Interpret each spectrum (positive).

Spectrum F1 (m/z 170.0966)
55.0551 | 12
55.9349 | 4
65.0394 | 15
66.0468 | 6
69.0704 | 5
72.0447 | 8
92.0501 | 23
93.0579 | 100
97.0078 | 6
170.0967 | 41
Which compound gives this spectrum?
Assigned ions: 92.0501 C6H6N+, 65.0394 C5H5+. The ion is C12H12N+. Class: Benzene and substituted derivatives. (p = 1.00). Observed at 24.2 min.

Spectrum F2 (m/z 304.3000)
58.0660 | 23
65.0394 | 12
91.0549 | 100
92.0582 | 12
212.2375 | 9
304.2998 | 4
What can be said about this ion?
Fragments: 91.0549 C7H7+, 65.0394 C5H5+, 58.0660 C3H8N+. [M]+ of C21H38N: Benzododecinium, CCCCCCCCCCCC[N+](C)(C)Cc1ccccc1, or an isomer much like it. Class: Benzene and substituted derivatives. (p = 0.94). Observed at 24.2 min.
Candidates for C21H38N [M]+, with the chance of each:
- Benzododecinium, CCCCCCCCCCCC[N+](C)(C)Cc1ccccc1: 0.48
- other: 0.52

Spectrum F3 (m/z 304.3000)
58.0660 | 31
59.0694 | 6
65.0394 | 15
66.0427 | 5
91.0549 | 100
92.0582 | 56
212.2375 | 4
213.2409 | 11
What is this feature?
Fragment formulas: 91.0549 C7H7+, 65.0394 C5H5+, 58.0660 C3H8N+. [M]+ of C21H38N: Benzododecinium, CCCCCCCCCCCC[N+](C)(C)Cc1ccccc1, or an isomer much like it. Class: Benzene and substituted derivatives. (p = 0.99). Observed at 24.2 min.
Candidates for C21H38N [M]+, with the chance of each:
- Benzododecinium, CCCCCCCCCCCC[N+](C)(C)Cc1ccccc1: 0.99
- other: 0.01

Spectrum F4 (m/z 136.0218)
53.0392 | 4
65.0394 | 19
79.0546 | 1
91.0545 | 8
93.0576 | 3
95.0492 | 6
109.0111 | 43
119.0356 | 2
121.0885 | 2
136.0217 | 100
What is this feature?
Peaks explained: 109.0111 C6H5S+, 65.0394 C5H5+. The ion is C7H6NS+. Class: Benzothiazoles. (p = 1.00). Observed at 24.2 min.

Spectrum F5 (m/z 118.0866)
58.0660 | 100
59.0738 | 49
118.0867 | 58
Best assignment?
The ion is C5H12NO2+. Class: Carboxylic acids and derivatives. (p = 1.00). Observed at 24.3 min.

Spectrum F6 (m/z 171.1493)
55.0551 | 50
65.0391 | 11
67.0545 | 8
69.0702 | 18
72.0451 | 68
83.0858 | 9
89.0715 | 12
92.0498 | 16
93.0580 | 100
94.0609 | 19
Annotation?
Fragments: 92.0498 C6H6N+, 89.0715 C3H9N2O+, 72.0451 C3H6NO+, 69.0702 C5H9+, 65.0391 C5H5+, 55.0551 C4H7+. C9H19N2O+; most likely C9H18N2O as [M+H]+. No structure assigned. (p = 0.94). Observed at 24.4 min.
Candidates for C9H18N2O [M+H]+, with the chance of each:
- 3-Cyclohexyl-1,1-dimethylurea, CN(C)C(=O)NC1CCCCC1: 0.47
- other: 0.53

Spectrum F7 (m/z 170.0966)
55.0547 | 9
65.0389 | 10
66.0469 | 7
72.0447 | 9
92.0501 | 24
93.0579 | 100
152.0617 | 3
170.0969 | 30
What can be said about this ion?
The ion is C12H12N+. Class: Benzene and substituted derivatives. (p = 1.00). Observed at 24.4 min.

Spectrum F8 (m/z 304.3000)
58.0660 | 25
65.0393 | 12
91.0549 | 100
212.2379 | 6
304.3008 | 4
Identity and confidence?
Fragment formulas: 91.0549 C7H7+, 58.0660 C3H8N+. [M]+ of C21H38N: Benzododecinium, CCCCCCCCCCCC[N+](C)(C)Cc1ccccc1, or an isomer much like it. Class: Benzene and substituted derivatives. (p = 0.94). Observed at 24.4 min.
Candidates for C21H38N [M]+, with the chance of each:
- Benzododecinium, CCCCCCCCCCCC[N+](C)(C)Cc1ccccc1: 0.48
- other: 0.52

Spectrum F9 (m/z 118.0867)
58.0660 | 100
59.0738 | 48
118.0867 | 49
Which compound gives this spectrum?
The ion is C5H12NO2+. (p = 0.97). Observed at 24.5 min.

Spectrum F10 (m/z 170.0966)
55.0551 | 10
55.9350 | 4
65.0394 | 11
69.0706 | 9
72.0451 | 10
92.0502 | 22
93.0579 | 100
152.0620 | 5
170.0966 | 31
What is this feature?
Fragment formulas: 92.0502 C6H6N+, 65.0394 C5H5+, 55.0551 C4H7+. The ion is C12H12N+. Class: Benzene and substituted derivatives. (p = 1.00). Observed at 24.6 min.

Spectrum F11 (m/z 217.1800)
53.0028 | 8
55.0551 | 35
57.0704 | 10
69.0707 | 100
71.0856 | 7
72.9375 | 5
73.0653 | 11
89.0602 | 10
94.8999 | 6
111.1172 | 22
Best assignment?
C12H25O3+; most likely C12H24O3 as [M+H]+. No structure assigned. (p = 0.95). Observed at 24.6 min.
Candidates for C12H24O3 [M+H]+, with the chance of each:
- CC(C)C(=O)OCC(C)(C)C(O)C(C)C: 0.28
- (1-hydroxy-2,2,4-trimethylpentan-3-yl) 2-methylpropanoate, CC(C)C(=O)OC(C(C)C)C(C)(C)CO: 0.07
- 3-hydroxy-2,4,4-trimethylpentyl 2-methylpropanoate, CC(C)C(=O)OCC(C)C(O)C(C)(C)C: 0.03
- CC(C)C(=O)OC(C(C)CO)C(C)(C)C: 0.03
- other: 0.59

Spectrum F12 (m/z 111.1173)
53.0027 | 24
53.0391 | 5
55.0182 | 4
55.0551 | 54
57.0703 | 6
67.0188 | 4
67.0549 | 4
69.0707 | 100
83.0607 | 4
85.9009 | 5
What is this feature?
Peaks explained: 69.0707 C5H9+, 57.0703 C4H9+, 55.0551 C4H7+, 53.0391 C4H5+. The ion is C8H15+. (p = 1.00). Observed at 24.6 min.

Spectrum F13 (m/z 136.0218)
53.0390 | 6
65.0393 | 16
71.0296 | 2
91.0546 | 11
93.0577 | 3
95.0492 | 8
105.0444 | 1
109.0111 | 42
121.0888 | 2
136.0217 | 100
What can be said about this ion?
Fragments: 109.0111 C6H5S+, 65.0393 C5H5+. The ion is C7H6NS+. (p = 1.00). Observed at 24.7 min.

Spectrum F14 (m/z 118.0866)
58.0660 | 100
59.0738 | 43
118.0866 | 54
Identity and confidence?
The ion is C5H12NO2+. Class: Carboxylic acids and derivatives. (p = 0.99). Observed at 24.7 min.

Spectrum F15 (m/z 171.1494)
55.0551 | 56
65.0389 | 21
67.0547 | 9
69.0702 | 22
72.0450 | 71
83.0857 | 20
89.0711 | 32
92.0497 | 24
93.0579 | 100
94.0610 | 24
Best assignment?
Peaks explained: 89.0711 C3H9N2O+, 72.0450 C3H6NO+, 55.0551 C4H7+. C9H19N2O+; most likely C9H18N2O as [M+H]+. No structure assigned. (p = 0.95). Observed at 24.7 min.
Candidates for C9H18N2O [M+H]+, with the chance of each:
- 3-Cyclohexyl-1,1-dimethylurea, CN(C)C(=O)NC1CCCCC1: 0.48
- other: 0.52

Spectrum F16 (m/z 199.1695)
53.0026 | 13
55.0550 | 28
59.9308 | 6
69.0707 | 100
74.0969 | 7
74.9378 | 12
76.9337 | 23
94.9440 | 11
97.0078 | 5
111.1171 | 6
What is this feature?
Fragment formulas: 111.1171 C8H15+, 69.0707 C5H9+, 55.0550 C4H7+, 53.0026 C3HO+. The ion is C12H23O2+. (p = 1.00). Observed at 24.8 min.

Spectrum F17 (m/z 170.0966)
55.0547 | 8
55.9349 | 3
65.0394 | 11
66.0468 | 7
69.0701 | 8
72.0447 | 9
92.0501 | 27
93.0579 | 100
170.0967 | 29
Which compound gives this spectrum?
Main product ions: 92.0501 C6H6N+, 65.0394 C5H5+, 55.0547 C4H7+. The ion is C12H12N+. Class: Benzene and substituted derivatives. (p = 1.00). Observed at 24.8 min.

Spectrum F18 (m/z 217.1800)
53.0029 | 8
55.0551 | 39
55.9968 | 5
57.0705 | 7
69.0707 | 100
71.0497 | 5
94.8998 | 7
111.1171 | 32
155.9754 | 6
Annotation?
Assigned ions: 111.1171 C8H15+, 69.0707 C5H9+, 55.0551 C4H7+. C12H25O3+; most likely C12H24O3 as [M+H]+. No structure assigned. (p = 0.93). Observed at 24.8 min.
Candidates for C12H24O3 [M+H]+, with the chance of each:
- CC(C)C(=O)OCC(C)(C)C(O)C(C)C: 0.28
- (1-hydroxy-2,2,4-trimethylpentan-3-yl) 2-methylpropanoate, CC(C)C(=O)OC(C(C)C)C(C)(C)CO: 0.07
- 3-hydroxy-2,4,4-trimethylpentyl 2-methylpropanoate, CC(C)C(=O)OCC(C)C(O)C(C)(C)C: 0.03
- CC(C)C(=O)OC(C(C)CO)C(C)(C)C: 0.03
- other: 0.59

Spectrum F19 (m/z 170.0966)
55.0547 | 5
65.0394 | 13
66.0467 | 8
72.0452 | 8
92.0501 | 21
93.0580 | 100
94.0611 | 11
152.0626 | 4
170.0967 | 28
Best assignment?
Main product ions: 92.0501 C6H6N+, 65.0394 C5H5+, 55.0547 C4H7+. The ion is C12H12N+. (p = 1.00). Observed at 24.8 min.

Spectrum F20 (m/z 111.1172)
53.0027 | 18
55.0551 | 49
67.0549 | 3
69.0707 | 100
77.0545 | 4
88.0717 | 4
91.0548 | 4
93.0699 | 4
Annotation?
Assigned ions: 69.0707 C5H9+, 55.0551 C4H7+. The ion is C8H15+. (p = 1.00). Observed at 24.8 min.

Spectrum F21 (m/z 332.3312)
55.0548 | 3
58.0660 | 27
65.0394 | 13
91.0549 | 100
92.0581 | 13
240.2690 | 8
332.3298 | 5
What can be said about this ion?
Fragment formulas: 91.0549 C7H7+, 65.0394 C5H5+, 58.0660 C3H8N+. [M]+ of C23H42N: Benzyl-dimethyl-tetradecylammonium, CCCCCCCCCCCCCC[N+](C)(C)Cc1ccccc1, or an isomer much like it. Class: Benzene and substituted derivatives. (p = 0.95). Observed at 24.8 min.
Candidates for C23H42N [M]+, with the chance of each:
- Benzyl-dimethyl-tetradecylammonium, CCCCCCCCCCCCCC[N+](C)(C)Cc1ccccc1: 0.95
- other: 0.05

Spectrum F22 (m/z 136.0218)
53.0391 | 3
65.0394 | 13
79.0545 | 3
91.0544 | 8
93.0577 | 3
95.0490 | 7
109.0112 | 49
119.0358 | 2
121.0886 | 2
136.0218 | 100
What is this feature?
Fragments: 109.0112 C6H5S+, 65.0394 C5H5+. The ion is C7H6NS+. Class: Benzothiazoles. (p = 1.00). Observed at 24.9 min.

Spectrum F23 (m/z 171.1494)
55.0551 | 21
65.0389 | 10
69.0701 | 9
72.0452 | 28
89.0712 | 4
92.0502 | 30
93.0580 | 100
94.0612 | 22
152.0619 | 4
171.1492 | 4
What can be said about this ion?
Fragment formulas: 92.0502 C6H6N+, 72.0452 C3H6NO+, 65.0389 C5H5+, 55.0551 C4H7+. C9H19N2O+; most likely C9H18N2O as [M+H]+. No structure assigned. (p = 0.94). Observed at 24.9 min.
Candidates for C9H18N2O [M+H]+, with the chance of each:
- 3-Cyclohexyl-1,1-dimethylurea, CN(C)C(=O)NC1CCCCC1: 0.47
- other: 0.53

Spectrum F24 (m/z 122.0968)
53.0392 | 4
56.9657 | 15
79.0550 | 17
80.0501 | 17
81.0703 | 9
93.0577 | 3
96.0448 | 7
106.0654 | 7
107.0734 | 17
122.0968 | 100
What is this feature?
Main product ions: 106.0654 C7H8N+, 81.0703 C6H9+, 80.0501 C5H6N+, 79.0550 C6H7+, 53.0392 C4H5+. The ion is C8H12N+. Possibly formed in the source. (p = 1.00). Observed at 24.9 min.

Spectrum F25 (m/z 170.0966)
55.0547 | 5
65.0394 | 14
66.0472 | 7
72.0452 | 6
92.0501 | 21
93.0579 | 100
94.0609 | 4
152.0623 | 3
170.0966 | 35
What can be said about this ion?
Main product ions: 92.0501 C6H6N+, 65.0394 C5H5+. The ion is C12H12N+. Class: Benzene and substituted derivatives. (p = 1.00). Observed at 24.9 min.

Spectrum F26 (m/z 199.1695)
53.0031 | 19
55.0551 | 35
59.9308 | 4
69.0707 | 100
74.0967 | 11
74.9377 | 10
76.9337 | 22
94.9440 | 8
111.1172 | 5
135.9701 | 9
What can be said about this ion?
Fragments: 111.1172 C8H15+, 69.0707 C5H9+, 55.0551 C4H7+, 53.0031 C3HO+. The ion is C12H23O2+. (p = 1.00). Observed at 24.9 min.

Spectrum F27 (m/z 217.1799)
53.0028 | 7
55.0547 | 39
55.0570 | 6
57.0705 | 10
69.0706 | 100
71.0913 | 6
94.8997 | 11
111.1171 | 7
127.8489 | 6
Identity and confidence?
Fragments: 69.0706 C5H9+, 57.0705 C4H9+, 55.0547 C4H7+. C12H25O3+; most likely C12H24O3 as [M+H]+. No structure assigned. (p = 0.92). Observed at 25.0 min.
Candidates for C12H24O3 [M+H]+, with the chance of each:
- CC(C)C(=O)OCC(C)(C)C(O)C(C)C: 0.28
- (1-hydroxy-2,2,4-trimethylpentan-3-yl) 2-methylpropanoate, CC(C)C(=O)OC(C(C)C)C(C)(C)CO: 0.07
- 3-hydroxy-2,4,4-trimethylpentyl 2-methylpropanoate, CC(C)C(=O)OCC(C)C(O)C(C)(C)C: 0.03
- CC(C)C(=O)OC(C(C)CO)C(C)(C)C: 0.03
- other: 0.59

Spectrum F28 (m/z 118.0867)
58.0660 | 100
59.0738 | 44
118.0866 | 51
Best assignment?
The ion is C5H12NO2+. Class: Carboxylic acids and derivatives. (p = 0.96). Observed at 25.0 min.

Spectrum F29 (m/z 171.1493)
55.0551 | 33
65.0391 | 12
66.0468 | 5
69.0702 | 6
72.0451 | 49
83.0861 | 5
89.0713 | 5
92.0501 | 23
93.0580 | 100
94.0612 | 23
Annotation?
Fragments: 92.0501 C6H6N+, 83.0861 C6H11+, 72.0451 C3H6NO+, 69.0702 C5H9+, 65.0391 C5H5+, 55.0551 C4H7+. C9H19N2O+; most likely C9H18N2O as [M+H]+. No structure assigned. (p = 0.95). Observed at 25.1 min.
Candidates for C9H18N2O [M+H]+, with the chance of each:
- 3-Cyclohexyl-1,1-dimethylurea, CN(C)C(=O)NC1CCCCC1: 0.48
- other: 0.52

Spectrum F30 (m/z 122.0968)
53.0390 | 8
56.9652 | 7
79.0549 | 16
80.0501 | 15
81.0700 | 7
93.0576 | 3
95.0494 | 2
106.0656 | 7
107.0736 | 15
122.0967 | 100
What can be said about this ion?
Fragments: 106.0656 C7H8N+, 81.0700 C6H9+, 80.0501 C5H6N+, 79.0549 C6H7+, 53.0390 C4H5+. The ion is C8H12N+. Class: Pyridines and derivatives. (p = 1.00). Observed at 25.1 min.

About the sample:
MS platform: Thermo-Fisher Q-Orbitrap MS/MS
Preparation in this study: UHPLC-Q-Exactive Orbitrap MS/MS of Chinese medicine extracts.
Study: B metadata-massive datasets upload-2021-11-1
